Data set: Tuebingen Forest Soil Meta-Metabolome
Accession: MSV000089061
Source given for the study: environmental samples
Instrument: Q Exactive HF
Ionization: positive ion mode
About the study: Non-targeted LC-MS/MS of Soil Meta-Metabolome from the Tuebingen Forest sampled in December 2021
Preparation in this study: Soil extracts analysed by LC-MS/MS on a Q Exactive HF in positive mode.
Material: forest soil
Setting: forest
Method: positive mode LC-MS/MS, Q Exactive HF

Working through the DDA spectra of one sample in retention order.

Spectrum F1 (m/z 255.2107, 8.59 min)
# big peaks (50-100%)
159.1167 [C12H15+]; 173.1324 [C13H17+]; 185.1328 [C14H17+]
# mid-size peaks (15-50%)
69.0705 [C5H9+]; 83.0857 [C6H11+]; 109.1010 [C8H13+]; 117.0703 [C9H9+]; 131.0851 [C10H11+]; 143.0852 [C11H11+]; 157.1012 [C12H13+]; 160.1198; 171.1162 [C13H15+]; 186.1354; 199.1486 [C15H19+]; 255.2108 [precursor]
# small peaks (0-15%)
95.0854 [C7H11+]; 129.0696 [C10H9+]; 140.0684
Annotation: The ion is C19H27+.
Possible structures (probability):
  18-Norabieta-8,11,13-trien-4-ol, CC(C)c1ccc2c(c1)CCC1C(C)(O)CCCC21C as [M+H-H2O]+ (38%)
  C=C1CCCC2(C)c3ccc(C(C)C)cc3CCC12 as [M+H]+ (17%)
  CC1=CCC2(C)c3ccc(C(C)C)cc3CCC2C1 as [M+H]+ (4%)
  something else (41%)

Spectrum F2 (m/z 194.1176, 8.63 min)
# big peaks (50-100%)
135.0441 [C8H7O2+]; 194.1175 [precursor]
# mid-size peaks (15-50%)
58.0658 [C3H8N+]; 109.9592
# small peaks (0-15%)
69.0706 [C5H9+]; 82.9337; 83.0857 [C6H11+]; 89.0601; 93.0702 [C7H9+]; 95.0496 [C6H7O+]; 107.0857 [C8H11+]; 109.1012 [C8H13+]; 113.9638; 131.9509; 135.1174 [C10H15+]; 141.9704; 170.9731; 172.9776
Annotation: The ion is C11H16NO2+.

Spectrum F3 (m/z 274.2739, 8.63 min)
# big peaks (50-100%)
274.2738 [precursor]
# mid-size peaks (15-50%)
88.0763
# small peaks (0-15%)
57.0704 [C4H9+]; 69.0704 [C5H9+]; 70.0657; 71.0860 [C5H11+]; 73.0290 [C3H5O2+]; 81.0702 [C6H9+]; 95.0860 [C7H11+]; 106.0864; 107.0853 [C8H11+]; 109.1015 [C8H13+]; 121.1013 [C9H13+]; 123.0804; 123.1174 [C9H15+]; 135.1172 [C10H15+]; 149.1324 [C11H17+]; 256.2634 [C16H34NO+]
Annotation: The ion is C16H36NO2+.

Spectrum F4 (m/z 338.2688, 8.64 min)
# big peaks (50-100%)
60.0451 [C2H6NO+]; 81.0705 [C6H9+]; 95.0860 [C7H11+]
# mid-size peaks (15-50%)
67.0549 [C5H7+]; 69.0704 [C5H9+]; 74.0969 [C4H12N+]; 93.0701 [C7H9+]; 107.0859 [C8H11+]; 109.1014 [C8H13+]
# small peaks (0-15%)
83.0859 [C6H11+]; 121.1010 [C9H13+]; 123.1166 [C9H15+]; 135.1167 [C10H15+]; 159.1168 [C12H15+]; 161.1323 [C12H17+]; 173.1325 [C13H17+]; 261.2179; 303.3395
Annotation: The ion is C20H36NO3+.

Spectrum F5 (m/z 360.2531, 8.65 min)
# big peaks (50-100%)
255.2105 [C19H27+]
# mid-size peaks (15-50%)
60.0451 [C2H6NO+]; 74.0971 [C4H12N+]; 109.1014 [C8H13+]; 121.1013 [C9H13+]; 135.1167 [C10H15+]; 147.1168 [C11H15+]; 199.1480 [C15H19+]; 256.2141; 301.2158 [C20H29O2+]
# small peaks (0-15%)
95.0859 [C7H11+]; 107.0856 [C8H11+]; 133.1010 [C10H13+]; 145.1011 [C11H13+]; 159.1170 [C12H15+]; 161.1331 [C12H17+]; 173.1329 [C13H17+]; 302.2191
Annotation: C22H34NO3+; most likely C22H33NO3 as [M+H]+. No structure assigned. Class: Prenol lipids.

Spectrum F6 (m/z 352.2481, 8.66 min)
# big peaks (50-100%)
271.2056 [C19H27O+]
# mid-size peaks (15-50%)
147.1169 [C11H15+]; 191.1431 [C13H19O+]; 272.2090; 289.2158 [C19H29O2+]
# small peaks (0-15%)
71.0497; 74.0970; 95.0859 [C7H11+]; 109.1013 [C8H13+]; 125.0960 [C8H13O+]; 148.1195; 159.1164; 173.1323 [C13H17+]; 192.1463; 229.1945 [C17H25+]; 243.2103 [C18H27+]; 253.1946 [C19H25+]; 290.2186
Annotation: The ion is C20H34NO4+.

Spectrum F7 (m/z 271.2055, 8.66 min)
# big peaks (50-100%)
147.1168 [C11H15+]
# mid-size peaks (15-50%)
145.1009 [C11H13+]
# small peaks (0-15%)
81.0703 [C6H9+]; 83.0861 [C6H11+]; 88.0762; 95.0859 [C7H11+]; 105.0700 [C8H9+]; 107.0858 [C8H11+]; 109.1015 [C8H13+]; 119.0854 [C9H11+]; 125.0962 [C8H13O+]; 148.1199; 159.1170 [C12H15+]; 173.1324 [C13H17+]; 197.1325 [C15H17+]; 243.2100; 253.1950 [C19H25+]; 271.2049 [precursor]
Annotation: The ion is C19H27O+.

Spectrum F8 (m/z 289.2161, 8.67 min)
# big peaks (50-100%)
147.1167 [C11H15+]; 191.1793 [C14H23+]
# mid-size peaks (15-50%)
81.0703 [C6H9+]; 90.9772; 95.0858 [C7H11+]; 105.0701 [C8H9+]; 107.0857 [C8H11+]; 109.1011 [C8H13+]; 121.1010 [C9H13+]; 135.1166 [C10H15+]; 148.1199; 149.1320 [C11H17+]; 159.1161 [C12H15+]; 161.1330 [C12H17+]; 191.1431 [C13H19O+]; 192.1824; 218.0470; 243.2099
Annotation: The ion is C19H29O2+. Possibly an in-source product of F6.

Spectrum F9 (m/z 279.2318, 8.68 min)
# big peaks (50-100%)
67.0549 [C5H7+]; 81.0704 [C6H9+]; 95.0859 [C7H11+]
# mid-size peaks (15-50%)
109.1014 [C8H13+]; 123.1171 [C9H15+]
# small peaks (0-15%)
55.0548 [C4H7+]; 69.0706 [C5H9+]; 79.0547 [C6H7+]; 82.0734; 83.0859 [C6H11+]; 93.0700 [C7H9+]; 96.0891; 107.0857 [C8H11+]; 121.1011 [C9H13+]; 135.1167 [C10H15+]; 137.1322 [C10H17+]; 217.2783; 279.2308 [precursor]
Annotation: The ion is C18H31O2+. Class: Fatty Acyls.

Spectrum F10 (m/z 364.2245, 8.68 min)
# big peaks (50-100%)
364.2243 [precursor]
# mid-size peaks (15-50%)
74.0970 [C4H12N+]
# small peaks (0-15%)
57.0707 [C4H9+]; 59.0499 [C3H7O+]; 69.0703 [C5H9+]; 81.0700 [C6H9+]; 95.0857 [C7H11+]; 193.1785; 299.8159; 309.7413
Annotation: The ion is C19H35KNO3+. Another ion of the same compound would help confirm this.

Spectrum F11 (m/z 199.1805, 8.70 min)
# big peaks (50-100%)
74.0970 [C4H12N+]
# mid-size peaks (15-50%)
100.0761 [C5H10NO+]; 199.1805 [precursor]
# small peaks (0-15%)
55.0548 [C4H7+]; 55.9351; 57.0342 [C3H5O+]; 57.0705; 69.0703; 72.0451 [C3H6NO+]; 75.1004; 81.0697; 83.0858 [C6H11+]; 88.0761 [C4H10NO+]; 102.0915; 106.9921; 125.0023; 128.9505; 146.9616
Annotation: C11H23N2O+; most likely C11H22N2O as [M+H]+. No structure assigned. Class: Organic carbonic acids and derivatives.
Possible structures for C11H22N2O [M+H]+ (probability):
  3-cyclohexyl-1,1-diethylurea, CCN(CC)C(=O)NC1CCCCC1 (20%)
  something else (80%)

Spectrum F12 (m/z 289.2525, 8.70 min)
# big peaks (50-100%)
191.1794 [C14H23+]
# mid-size peaks (15-50%)
81.0703 [C6H9+]; 90.9771; 93.0702 [C7H9+]; 95.0860 [C7H11+]; 107.0858 [C8H11+]; 109.1017 [C8H13+]; 121.1012 [C9H13+]; 135.1168 [C10H15+]; 192.1823
# small peaks (0-15%)
69.0705 [C5H9+]; 119.0852 [C9H11+]; 137.1325 [C10H17+]; 147.1171 [C11H15+]; 149.1327 [C11H17+]; 161.1329 [C12H17+]; 271.2425 [C20H31+]; 289.2533 [precursor]
Annotation: The ion is C20H33O+.

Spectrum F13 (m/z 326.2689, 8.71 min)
# big peaks (50-100%)
60.0451 [C2H6NO+]
# mid-size peaks (15-50%)
69.0706 [C5H9+]; 74.0970 [C4H12N+]; 81.0705 [C6H9+]; 83.0861 [C6H11+]; 95.0858 [C7H11+]; 97.1014 [C7H13+]; 216.9037; 216.9298
# small peaks (0-15%)
55.0549 [C4H7+]; 57.0706 [C4H9+]; 67.0548 [C5H7+]; 89.0604; 98.9847; 107.0855 [C8H11+]; 109.1013 [C8H13+]; 119.0858 [C9H11+]; 147.1167 [C11H15+]
Annotation: The ion is C19H36NO3+.

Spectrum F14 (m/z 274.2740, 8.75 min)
# big peaks (50-100%)
274.2739 [precursor]
# mid-size peaks (15-50%)
57.0706 [C4H9+]; 88.0761; 217.9336
# small peaks (0-15%)
69.0705 [C5H9+]; 70.0656; 73.0288 [C3H5O2+]; 81.0704 [C6H9+]; 95.0861 [C7H11+]; 102.0913; 106.0867; 119.0858; 121.1013 [C9H13+]; 133.1014; 147.0443; 165.0546; 233.1534; 256.2631 [C16H34NO+]
Annotation: The ion is C16H36NO2+.

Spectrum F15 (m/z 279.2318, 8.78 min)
# big peaks (50-100%)
67.0549 [C5H7+]; 81.0703 [C6H9+]; 95.0859 [C7H11+]
# mid-size peaks (15-50%)
69.0704 [C5H9+]; 93.0701 [C7H9+]; 107.0860 [C8H11+]; 109.1015 [C8H13+]; 135.1167 [C10H15+]
# small peaks (0-15%)
55.0549 [C4H7+]; 57.0705 [C4H9+]; 80.9484; 82.0737; 83.0859 [C6H11+]; 121.1011 [C9H13+]; 123.1166 [C9H15+]; 173.1322; 219.0564; 279.2314 [precursor]
Annotation: The ion is C18H31O2+. Class: Fatty Acyls.

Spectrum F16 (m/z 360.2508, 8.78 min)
# big peaks (50-100%)
74.0970 [C4H12N+]
# mid-size peaks (15-50%)
90.9771; 360.2514 [precursor]
# small peaks (0-15%)
57.0706 [C4H9+]; 60.0451 [C2H6NO+]; 75.1002; 81.0706 [C6H9+]; 83.0860 [C6H11+]; 93.0701 [C7H9+]; 95.0858 [C7H11+]; 107.0853 [C8H11+]; 109.1013 [C8H13+]; 121.1016 [C9H13+]; 149.1331 [C11H17+]; 158.9643; 163.1486 [C12H19+]; 257.2265 [C19H29+]; 303.2321 [C20H31O2+]
Annotation: The ion is C20H35NNaO3+. Another ion of the same compound would help confirm this.

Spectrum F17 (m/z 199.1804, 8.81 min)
# big peaks (50-100%)
74.0970 [C4H12N+]
# mid-size peaks (15-50%)
100.0760 [C5H10NO+]; 199.1807 [precursor]
# small peaks (0-15%)
55.0548; 57.0341 [C3H5O+]; 57.0705 [C4H9+]; 69.0701; 72.0450 [C3H6NO+]; 75.1002; 83.0858 [C6H11+]; 106.9921; 115.9793; 125.0024; 128.9508; 129.0699; 135.9451; 145.1008; 157.0643
Annotation: C11H23N2O+; most likely C11H22N2O as [M+H]+. No structure assigned. Class: Organic carbonic acids and derivatives.
Possible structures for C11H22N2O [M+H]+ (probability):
  3-cyclohexyl-1,1-diethylurea, CCN(CC)C(=O)NC1CCCCC1 (20%)
  something else (80%)

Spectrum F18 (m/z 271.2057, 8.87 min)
# big peaks (50-100%)
227.1795 [C17H23+]; 271.2056 [precursor]
# mid-size peaks (15-50%)
81.0703 [C6H9+]; 88.0761; 95.0860 [C7H11+]; 107.0858 [C8H11+]; 109.1018 [C8H13+]; 133.1014 [C10H13+]; 145.1015 [C11H13+]; 147.1170 [C11H15+]; 159.1170 [C12H15+]; 169.1013 [C13H13+]; 171.1165 [C13H15+]; 220.2403; 225.1636 [C17H21+]; 228.1825; 253.1954 [C19H25+]; 256.2628
Annotation: Formula only (level 4): ion C19H27O+; adduct uncertain.

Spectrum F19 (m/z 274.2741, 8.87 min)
# big peaks (50-100%)
274.2738 [precursor]
# small peaks (0-15%)
57.0705 [C4H9+]; 67.0547 [C5H7+]; 69.0703 [C5H9+]; 70.0656; 73.0288 [C3H5O2+]; 81.0703 [C6H9+]; 88.0760; 93.0702 [C7H9+]; 95.0857 [C7H11+]; 102.0915; 105.0698; 106.0866; 119.0854; 121.1014 [C9H13+]; 149.1327 [C11H17+]; 219.1741; 256.2632 [C16H34NO+]
Annotation: The ion is C16H36NO2+.

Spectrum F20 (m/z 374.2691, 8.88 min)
# big peaks (50-100%)
74.0970 [C4H12N+]; 123.1170 [C9H15+]; 269.2261 [C20H29+]; 315.2324 [C21H31O2+]
# mid-size peaks (15-50%)
109.1015 [C8H13+]; 147.1166 [C11H15+]; 187.1476 [C14H19+]; 199.1485 [C15H19+]; 270.2300; 316.2342
# small peaks (0-15%)
57.0705 [C4H9+]; 69.0702 [C5H9+]; 81.0705 [C6H9+]; 95.0861 [C7H11+]; 107.0859 [C8H11+]; 159.1166 [C12H15+]; 161.1323 [C12H17+]; 231.1373 [C15H19O2+]
Annotation: The ion is C23H36NO3+. Class: Prenol lipids.
